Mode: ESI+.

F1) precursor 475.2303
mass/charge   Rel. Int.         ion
    67.0548           1     C5H7+
    93.0704           1     C7H9+
   137.0596           1   C8H9O2+
   178.8898           1
   243.1470           1
   298.0155           1
   324.2996           1
   339.1563           1 C19H24NaO4+ (loss of C5H12O4)
   355.1869           5
   415.2095          14 C22H32NaO6+ (loss of C2H4O2)
   475.2299         100 C24H36NaO8+ precursor
Annotation: C24H36NaO8+; most likely C24H36O8 as [M+Na]+. No structure assigned. CE 27.5.
Ranked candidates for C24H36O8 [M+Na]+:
0.31 Rhodojaponin I, CC(=O)OC1C2CCC3C(C)(O)C4C5OC5C(C)(C)C4(O)C(OC(C)=O)CC13CC2(C)O
0.05 Querciformolide C, C=C1C(=O)OC2(C)CCC1CC(OC(C)=O)C1(C)CCC(O1)C(C)(O)CCC2OC(C)=O
0.64 something else

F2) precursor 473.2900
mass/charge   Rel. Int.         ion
    93.0704          33     C7H9+
   107.0859          24    C8H11+
   119.0857          30    C9H11+
   133.1015          27   C10H13+
   135.0806          22   C9H11O+
   143.0856          22   C11H11+
   145.1013          43   C11H13+
   181.1015          25   C14H13+
   195.1166          30   C15H15+
   209.1326          28   C16H17+
   223.1481          36   C17H19+
   265.1951         100   C20H25+
   283.2052          27 C20H27O+ (loss of C8H14O5)
   325.2163          48 C22H29O2+ (loss of C6H12O4)
Annotation: Ion formula C28H41O6+; adduct and structure open. CE 27.5.

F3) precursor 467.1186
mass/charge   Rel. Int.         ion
    85.0289           5
   123.0442          50   C7H7O2+
   139.0390           8   C7H7O3+
   147.0436           6
   149.0233          74   C8H5O3+
   153.0182          93   C7H5O4+
   161.0233           7   C9H5O3+
   167.0337          17   C8H7O4+
   195.0291          22   C9H7O5+
   231.0651          69 C13H11O4+
   241.0494           9  C14H9O4+
   259.0594          50 C14H11O5+
   287.0555          23 C15H11O6+ (loss of C6H12O6)
   305.0654         100 C15H13O7+ (loss of C6H10O5)
Annotation: C21H22O12, seen as [M+H]+. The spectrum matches Taxifolin 7-glucoside, O=C1c2c(O)cc(OC3OC(CO)C(O)C(O)C3O)cc2OC(c2ccc(O)c(O)c2)C1O (MSI level 2). Ambiguous: Taxifolin-3-glucoside (O=C1c2c(O)cc(O)cc2OC(c2ccc(O)c(O)c2)C1OC1OC(CO)C(O)C(O)C1O) fits too. (Phenylpropanoids and polyketides > Flavonoids). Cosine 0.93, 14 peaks. CE 27.5.

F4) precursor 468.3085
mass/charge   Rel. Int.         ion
    60.0817          13   C3H10N+
    86.0971          39   C5H12N+
   104.1075          91  C5H14NO+
   125.0000          17  C2H6O4P+
   184.0734         100 C5H15NO4P+
   285.2422           4 C17H33O3+ (loss of C5H14NO4P)
   450.2978           5 C22H45NO6P+ (loss of H2O)
   468.3084          59 C22H47NO7P+ precursor
Annotation: Fragments are those of a lysophosphatidylcholine. Mass fits LPC 14:0, C22H46NO7P, as [M+H]+. The spectrum gives chain length, not branching or attachment site. CE 27.5.

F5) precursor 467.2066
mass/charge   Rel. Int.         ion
    95.0497           6    C6H7O+
   105.0340         100    C7H5O+
   123.0806           5   C8H11O+
   163.1116          16  C11H15O+
   187.1120           4  C13H15O+
   191.1072           3
   285.1479           8 C18H21O3+ (loss of C9H10O4)
   345.1704           6 C20H25O5+ (loss of C7H6O2)
   407.1866           7 C25H27O5+ (loss of C2H4O2)
   467.2065          48 C27H31O7+ precursor
Annotation: Ion formula probably C27H31O7+. CE 27.5.

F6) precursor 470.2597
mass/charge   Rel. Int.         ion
    55.0551           9     C4H7+
    61.0294           7   C2H5O2+
    69.0343          12    C4H5O+
    69.0707          54     C5H9+
    81.0342           8    C5H5O+
    85.0291         100   C4H5O2+
    91.0394           5   C3H7O3+
    97.0289          24   C5H5O2+
   109.0287           9   C6H5O2+
   111.1172          21    C8H15+
   127.0391          26   C6H7O3+
   145.0496          31   C6H9O4+
   163.0601          20  C6H11O5+
   325.1134           5 C12H21O10+ (loss of C8H19NO)
Annotation: C20H40NO11+; most likely C20H36O11 as [M+NH4]+. No structure assigned. Likely class: Fatty Acyls. CE 27.5.

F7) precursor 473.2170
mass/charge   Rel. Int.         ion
   133.0651          28    C9H9O+
   161.0958          23  C11H13O+
   195.1173          35   C15H15+
   207.1173          23   C16H15+
   223.1117          30  C16H15O+
   251.1430          29  C18H19O+
   265.1584          57  C19H21O+
   293.1537         100 C20H21O2+ (loss of C6H12O6)
   311.1640          69 C20H23O3+ (loss of C6H10O5)
   353.1741          51 C22H25O4+ (loss of C4H8O4)
   371.1842          44
   413.1955          41 C24H29O6+ (loss of C2H4O2)
   431.2064          48 C24H31O7+ (loss of C2H2O)
   473.2170          59 C26H33O8+ precursor
Annotation: Ion formula C26H33O8+; adduct and structure open. CE 27.5.

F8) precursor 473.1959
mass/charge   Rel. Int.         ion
   105.0341          11    C7H5O+
   107.0494           9    C7H7O+
   121.0649           3    C8H9O+
   132.0571           6   C9H8O+•
   165.0909           4 C10H13O2+
   225.0912           6 C15H13O2+
   253.0861           5 C16H13O3+
   265.0862           4 C17H13O3+
   267.1377          14 C18H19O2+
   281.0811           7 C17H13O4+ (loss of C12H16O2)
   295.1326          37 C19H19O3+ (loss of C10H10O3)
   323.1280           9 C20H19O4+ (loss of C9H10O2)
   455.1848           7 C29H27O5+ (loss of H2O)
   473.1958         100 C29H29O6+ precursor
Annotation: Ion formula probably C29H29O6+. CE 27.5.

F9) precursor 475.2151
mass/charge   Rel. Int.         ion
    72.0814           1
   185.0416           1
   203.0527           1
   295.1489           1
   313.1617          18 C14H26NaO6+ (loss of C6H10O5)
   347.0941           3 C12H20NaO10+ (loss of C8H16O)
   475.2148         100 C20H36NaO11+ precursor
Annotation: C20H36NaO11+; most likely C20H36O11 as [M+Na]+. No structure assigned. CE 27.5.
Ranked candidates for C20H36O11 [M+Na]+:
0.06 C=CC(CCCCC)OC1OC(CO)C(O)C(O)C1OC1OC(CO)C(O)C(O)C1O
0.05 OCC1OC(OC2C(CO)OC(OCCC3CCCCC3)C(O)C2O)C(O)C(O)C1O
0.89 something else

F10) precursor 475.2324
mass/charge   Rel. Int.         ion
    93.0704          39     C7H9+
    99.0446          35   C5H7O2+
   105.0704          47     C8H9+
   119.0859          40    C9H11+
   121.1015          38    C9H13+
   143.0858          30   C11H11+
   145.1012          34   C11H13+
   151.0755          34  C9H11O2+
   171.1169          30   C13H15+
   183.1171          30   C14H15+
   285.1848          38 C19H25O2+ (loss of C7H10O6)
   295.1682          55
   313.1799         100 C20H25O3+ (loss of C6H10O5)
   355.1905          44 C22H27O4+ (loss of C4H8O4)
Annotation: Ion formula C26H35O8+; adduct and structure open. CE 27.5.

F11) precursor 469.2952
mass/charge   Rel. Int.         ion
    69.0706          11     C5H9+
    95.0860           6    C7H11+
   105.0339           5    C7H5O+
   109.1015          13    C8H13+
   145.1013          11   C11H13+
   173.1324          15   C13H17+
   185.0951           5
   237.1271           6  C17H17O+
   297.1490          17 C19H21O3+ (loss of C10H20O2)
   307.1678          10
   325.1808          18 C21H25O3+ (loss of C8H16O2)
   343.1902           6 C21H27O4+ (loss of C8H14O)
   451.2843          29 C29H39O4+ (loss of H2O)
   469.2965         100 C29H41O5+ precursor
Annotation: Level 4: C29H41O5+. CE 27.5.

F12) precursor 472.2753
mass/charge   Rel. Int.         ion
    61.0292           5   C2H5O2+
    69.0343           9    C4H5O+
    81.0342           3
    85.0290         100   C4H5O2+
    91.0396           5   C3H7O3+
    97.0288          21   C5H5O2+
    99.0443           4
   109.0288          10   C6H5O2+
   127.0391          28   C6H7O3+
   145.0496          37   C6H9O4+
   163.0599          21  C6H11O5+
   293.1954           5 C14H29O6+ (loss of C6H13NO5)
   325.1128           4
Annotation: C20H42NO11+; most likely C20H38O11 as [M+NH4]+. No structure assigned. Likely class: Fatty Acyls. CE 27.5.
Ranked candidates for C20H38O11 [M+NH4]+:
0.18 CCCCCCCCOC1OC(CO)C(OC2OC(CO)C(O)C(O)C2O)C(O)C1O
0.82 something else

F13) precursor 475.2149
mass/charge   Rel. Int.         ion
    98.9420           1
   153.9136           1
   185.0416           5 C6H10NaO5+
   295.1516           3 C14H24NaO5+ (loss of C6H12O6)
   313.1619           9 C14H26NaO6+ (loss of C6H10O5)
   336.8697           1
   347.0950           8 C12H20NaO10+ (loss of C8H16O)
   404.2876           1
   445.7863           1
   457.2057           2 C20H34NaO10+ (loss of H2O)
   475.2151         100 C20H36NaO11+ precursor
Annotation: C20H36NaO11+; most likely C20H36O11 as [M+Na]+. No structure assigned. CE 27.5.
Ranked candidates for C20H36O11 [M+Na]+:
0.06 C=CC(CCCCC)OC1OC(CO)C(O)C(O)C1OC1OC(CO)C(O)C(O)C1O
0.05 OCC1OC(OC2C(CO)OC(OCCC3CCCCC3)C(O)C2O)C(O)C(O)C1O
0.89 something else

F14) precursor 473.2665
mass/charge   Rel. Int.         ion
    67.0551          41     C5H7+
    79.0549          25     C6H7+
    81.0706          42     C6H9+
    93.0705          31     C7H9+
    95.0861          31    C7H11+
   107.0860          19    C8H11+
   113.0001         100   CH6O4P+
   119.0857          20    C9H11+
   121.1014          19    C9H13+
   133.1014          19   C10H13+
   169.0263          22 C4H10O5P+
   269.2273          20   C20H29+
   287.2363          23 C20H31O+ (loss of C4H11O6P)
   361.2733          71 C23H37O3+ (loss of CH5O4P)
Annotation: C24H42O7P+; most likely C24H41O7P as [M+H]+. No structure assigned. Likely class: Glycerophospholipids. CE 27.5.
Ranked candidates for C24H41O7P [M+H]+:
0.14 CCCCCC=CCC=CCC=CCC=CCCCC(=O)OCC(O)COP(=O)(O)OC (in silico)
0.08 CCCCCC=CCC=CCC=CCC=CCCCC(=O)OC(CO)COP(=O)(O)OC (in silico)
0.78 something else

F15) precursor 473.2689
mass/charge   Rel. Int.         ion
   103.0547          21     C8H7+
   131.0492         100    C9H7O+
   143.0859           5   C11H11+
   265.1948           5   C20H25+
   473.2683          13 C31H37O4+ precursor
Annotation: Ion formula C31H37O4+; adduct and structure open. CE 27.5.

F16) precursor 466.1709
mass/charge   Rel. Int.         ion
    69.0343          10    C4H5O+
    78.0346           7    C5H4N+
    81.0343          11    C5H5O+
    85.0291           8   C4H5O2+
    97.0287           4   C5H5O2+
   106.0292          63   C6H4NO+
   109.0287          14   C6H5O2+
   124.0395          88  C6H6NO2+
   127.0390           5   C6H7O3+
   137.0598         100   C8H9O2+
   250.0709          10 C12H12NO5+
   268.0815          38 C12H14NO6+ (loss of C10H14O4)
   466.1705          63 C22H28NO10+ precursor
Annotation: Ion formula probably C22H28NO10+. CE 27.5.

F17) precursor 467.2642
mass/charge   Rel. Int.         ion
    69.0706           3
   133.0284          24   C8H5O2+
   151.0384           5   C8H7O3+
   161.0232          11   C9H5O3+
   179.0339         100   C9H7O4+
   253.2159           4
Annotation: Formula only (level 4): ion C25H39O8+; adduct uncertain. CE 27.5.

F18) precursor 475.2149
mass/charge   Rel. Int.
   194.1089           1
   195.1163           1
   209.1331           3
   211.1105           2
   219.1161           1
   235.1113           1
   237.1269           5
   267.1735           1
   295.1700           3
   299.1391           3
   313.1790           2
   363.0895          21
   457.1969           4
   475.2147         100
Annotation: Not annotated. CE 27.5.

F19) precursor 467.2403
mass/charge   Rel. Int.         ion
    83.0107           2 C2H4NaO2+
    93.0703           4     C7H9+
    95.0858           2    C7H11+
   105.0702           2     C8H9+
   109.1010           2    C8H13+
   119.0853           2    C9H11+
   131.0852           2   C10H11+
   133.1008           2   C10H13+
   143.0845           2
   155.0858           2   C12H11+
   171.1157           4
   223.1480           2   C17H19+
   347.1989           4 C22H28NaO2+ (loss of C4H8O4)
   467.2398         100 C26H36NaO6+ precursor
Annotation: C26H36NaO6+; most likely C26H36O6 as [M+Na]+. No structure assigned. Likely class: Prenol lipids. CE 27.5.
Ranked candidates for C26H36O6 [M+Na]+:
0.31 CC(=O)OC1CC2=CC=C3C4CCC(C(C)C(=O)O)C4(C)CCC3C2(C)C(OC(C)=O)C1
0.69 something else

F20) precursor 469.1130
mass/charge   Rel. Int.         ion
   107.0496         100    C7H7O+
   113.0234           6   C5H5O3+
   181.0496           6   C9H9O4+
   213.0551           7  C13H9O3+
   231.0652          12 C13H11O4+
   249.0765           7 C13H13O5+
   259.0598          25 C14H11O5+
   263.0555           6 C13H11O6+
   273.0759           5 C15H13O5+ (loss of C9H8O5)
   287.0546          12 C15H11O6+ (loss of C9H10O4)
   315.0495          22 C16H11O7+ (loss of C8H10O3)
   317.0653          23 C16H13O7+ (loss of C8H8O3)
   333.0602          28 C16H13O8+ (loss of C8H8O2)
   345.0603          41 C17H13O8+ (loss of C7H8O2)
Annotation: Ion formula probably C24H21O10+. CE 27.5.

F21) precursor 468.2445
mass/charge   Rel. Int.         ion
    67.0551          67     C5H7+
    69.0342          10    C4H5O+
    81.0341           9    C5H5O+
    81.0707          13     C6H9+
    85.0291          86   C4H5O2+
    97.0290          22   C5H5O2+
   105.0339          37    C7H5O+
   109.0290          14   C6H5O2+
   109.1015         100    C8H13+
   127.0390          23   C6H7O3+
   145.0494          32   C6H9O4+
   163.0605          14  C6H11O5+
   249.0756           9 C13H13O5+
   267.0858           8
Annotation: C20H38NO11+; most likely C20H34O11 as [M+NH4]+. No structure assigned. CE 27.5.

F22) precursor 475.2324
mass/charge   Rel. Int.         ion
   105.0703          54     C8H9+
   107.0860          37    C8H11+
   119.0858          73    C9H11+
   133.1013          28   C10H13+
   161.0959          38  C11H13O+
   183.1170          39   C14H15+
   189.1275          40  C13H17O+
   209.1321          26   C16H17+
   225.1637          28   C17H21+
   265.1582         100  C19H21O+
   267.1736          87  C19H23O+
   295.1690          88 C20H23O2+ (loss of C6H12O6)
   373.2008          79 C22H29O5+ (loss of C4H6O3)
   475.2346          76 C26H35O8+ precursor
Annotation: Ion formula C26H35O8+; adduct and structure open. CE 27.5.

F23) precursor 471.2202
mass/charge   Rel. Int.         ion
   153.0183           4   C7H5O4+
   203.0520           5 C6H12NaO6+
   275.0742           4 C9H16NaO8+ (loss of C12H20O2)
   335.0947          84 C11H20NaO10+ (loss of C10H16)
   471.2198         100 C21H36NaO10+ precursor
Annotation: Ion formula C21H36NaO10+; adduct and structure open. CE 27.5.
Ranked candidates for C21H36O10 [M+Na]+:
0.20 CC(C)=CCCC(C)=CCOC1OC(COC2OC(CO)C(O)C2O)C(O)C(O)C1O
0.03 C=CC(C)(CCC=C(C)C)OC1OC(COC2OCC(O)(CO)C2O)C(O)C(O)C1O
0.77 something else

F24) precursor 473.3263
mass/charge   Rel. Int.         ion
    67.0549           8     C5H7+
    95.0495          18    C6H7O+
   109.1015          42    C8H13+
   127.1119          15   C8H15O+
   173.0965           8  C12H13O+
   193.1579          16  C13H21O+
   213.1277           9  C15H17O+
   283.1697          12 C19H23O2+ (loss of C10H22O3)
   301.1795          59 C19H25O3+ (loss of C10H20O2)
   311.2000           8 C21H27O2+ (loss of C8H18O3)
   329.2114          12 C21H29O3+ (loss of C8H16O2)
   347.2214           8 C21H31O4+ (loss of C8H14O)
   455.3147          11 C29H43O4+ (loss of H2O)
   473.3258         100 C29H45O5+ precursor
Annotation: Ion formula C29H45O5+; adduct and structure open. Likely class: Steroids and steroid derivatives. CE 27.5.

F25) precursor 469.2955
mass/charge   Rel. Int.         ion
    83.0863           9    C6H11+
    95.0857           7    C7H11+
   145.1015           7   C11H13+
   173.0967           9  C12H13O+
   187.1481          12   C14H19+
   191.1066          13 C12H15O2+
   225.1270           6  C16H17O+
   261.1856          14 C17H25O2+
   283.1685           9 C19H23O2+ (loss of C10H18O3)
   299.1637           8 C19H23O3+ (loss of C10H18O2)
   301.1805           6 C19H25O3+ (loss of C10H16O2)
   433.2719           9
   451.2845          27 C29H39O4+ (loss of H2O)
   469.2950         100 C29H41O5+ precursor
Annotation: Ion formula C29H41O5+; adduct and structure open. CE 27.5.

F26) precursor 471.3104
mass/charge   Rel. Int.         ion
    69.0706          21     C5H9+
    81.0707           9     C6H9+
    93.0704          10     C7H9+
    95.0858          10    C7H11+
   107.0859          10    C8H11+
   173.1325          20   C13H17+
   189.0911          12 C12H13O2+
   191.1062          10 C12H15O2+
   283.1702           9 C19H23O2+ (loss of C10H20O3)
   301.1800          48 C19H25O3+ (loss of C10H18O2)
   329.2099          12
   427.2820          39
   453.3008          20 C29H41O4+ (loss of H2O)
   471.3108         100 C29H43O5+ precursor
Annotation: Ion formula C29H43O5+; adduct and structure open. Likely class: Steroids and steroid derivatives. CE 27.5.
Ranked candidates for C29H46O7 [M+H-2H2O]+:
0.06 decumbesterone, C=C(C)C(CC(O)C(C)(O)C1CCC2(O)C3=CC(=O)C4CC(O)C(O)CC4(C)C3CCC12C)C(C)O
0.04 CC(CO)CCC1OC(C)OC1(C)C1CCC2(O)C3=CC(=O)C4CC(O)C(O)CC4(C)C3CCC12C
0.04 CCC1CC(C(C)(O)C2CCC3(O)C4=CC(=O)C5CC(O)C(O)CC5(C)C4CCC23C)OC(O)C1C
0.86 something else

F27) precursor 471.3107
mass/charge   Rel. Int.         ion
    81.0705           8     C6H9+
    95.0859          34    C7H11+
   123.0803          15   C8H11O+
   137.0599           8   C8H9O2+
   151.1113          10  C10H15O+
   173.1322          23   C13H17+
   177.0546           9  C10H9O3+
   283.1690          12 C19H23O2+ (loss of C10H20O3)
   301.1798          63 C19H25O3+ (loss of C10H18O2)
   311.2005          12 C21H27O2+ (loss of C8H16O3)
   329.2114           9 C21H29O3+ (loss of C8H14O2)
   371.2223           8 C23H31O4+ (loss of C6H12O)
   453.3001          28 C29H41O4+ (loss of H2O)
   471.3104         100 C29H43O5+ precursor
Annotation: Ion formula C29H43O5+; adduct and structure open. Likely class: Steroids and steroid derivatives. CE 27.5.

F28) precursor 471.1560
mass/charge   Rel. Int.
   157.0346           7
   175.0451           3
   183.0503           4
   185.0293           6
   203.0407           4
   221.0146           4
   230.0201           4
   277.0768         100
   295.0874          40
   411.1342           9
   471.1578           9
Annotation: No annotation. CE 27.5.

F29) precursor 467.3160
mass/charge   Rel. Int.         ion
    95.0859           9    C7H11+
   105.0704           8     C8H9+
   119.0857          10    C9H11+
   133.1013           7   C10H13+
   175.1481          24   C13H19+
   187.1109           7  C13H15O+
   187.1485          14   C14H19+
   189.1642           7   C14H21+
   203.1432          41  C14H19O+
   217.1586          18  C15H21O+
   231.1380           9 C15H19O2+
   311.1649           7 C20H23O3+ (loss of C10H20O)
   343.1904          14 C21H27O4+ (loss of C9H16)
   467.3154         100 C30H43O4+ precursor
Annotation: Ion formula C30H43O4+; adduct and structure open. CE 27.5.

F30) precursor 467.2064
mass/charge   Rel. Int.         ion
    93.0706           6     C7H9+
    95.0497           9    C6H7O+
    95.0860           6    C7H11+
   105.0339         100    C7H5O+
   105.0701           5     C8H9+
   121.0651           4
   123.0804           5   C8H11O+
   133.0651           4    C9H9O+
   163.1118           5  C11H15O+
   285.1486           4 C18H21O3+ (loss of C9H10O4)
   299.1639           4
   327.1588           7 C20H23O4+ (loss of C7H8O3)
   345.1696          12 C20H25O5+ (loss of C7H6O2)
   467.2065          23 C27H31O7+ precursor
Annotation: Ion formula probably C27H31O7+. CE 27.5.

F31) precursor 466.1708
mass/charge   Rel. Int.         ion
    69.0342           8    C4H5O+
    78.0344           5    C5H4N+
    81.0342          16    C5H5O+
    85.0290           9   C4H5O2+
    97.0288           5   C5H5O2+
   106.0291          54   C6H4NO+
   109.0286          10   C6H5O2+
   124.0394         100  C6H6NO2+
   127.0390           5   C6H7O3+
   137.0597          39   C8H9O2+
   250.0707          11 C12H12NO5+
   268.0814          39 C12H14NO6+ (loss of C10H14O4)
   466.1711          20 C22H28NO10+ precursor
Annotation: C22H28NO10+; most likely C22H27NO10 as [M+H]+. No structure assigned. CE 27.5.
Ranked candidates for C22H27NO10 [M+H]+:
0.11 COc1cc(CC(O)CO)ccc1OC1OC(COC(=O)c2cccnc2)C(O)C(O)C1O (in silico)
0.89 something else

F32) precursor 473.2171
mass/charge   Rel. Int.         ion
   105.0702          43     C8H9+
   121.0652          39    C8H9O+
   133.0645          42    C9H9O+
   195.1168          31   C15H15+
   223.1122          32  C16H15O+
   265.1588          53  C19H21O+
   283.1694          33 C19H23O2+ (loss of C7H10O6)
   293.1531          97 C20H21O2+ (loss of C6H12O6)
   311.1642         100 C20H23O3+ (loss of C6H10O5)
   353.1746          44 C22H25O4+ (loss of C4H8O4)
   371.1863          43 C22H27O5+ (loss of C4H6O3)
   413.1953          37 C24H29O6+ (loss of C2H4O2)
   431.2061          57 C24H31O7+ (loss of C2H2O)
   473.2175          68 C26H33O8+ precursor
Annotation: Ion formula C26H33O8+; adduct and structure open. CE 27.5.

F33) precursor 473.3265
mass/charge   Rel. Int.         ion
    95.0497          17    C6H7O+
   109.1015          17    C8H13+
   145.1012           9   C11H13+
   173.0960           9  C12H13O+
   173.1326          10   C13H17+
   193.1590          12  C13H21O+
   213.1273           8  C15H17O+
   301.1797          25 C19H25O3+ (loss of C10H20O2)
   311.2015           8 C21H27O2+ (loss of C8H18O3)
   329.2120          12 C21H29O3+ (loss of C8H16O2)
   347.2229           8 C21H31O4+ (loss of C8H14O)
   357.2078           7
   455.3152          18 C29H43O4+ (loss of H2O)
   473.3260         100 C29H45O5+ precursor
Annotation: Ion formula C29H45O5+; adduct and structure open. Likely class: Steroids and steroid derivatives. CE 27.5.

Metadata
Species named by the depositors: Taxus wallichiana var. chinensis
MS platform: Q Exactive
Project: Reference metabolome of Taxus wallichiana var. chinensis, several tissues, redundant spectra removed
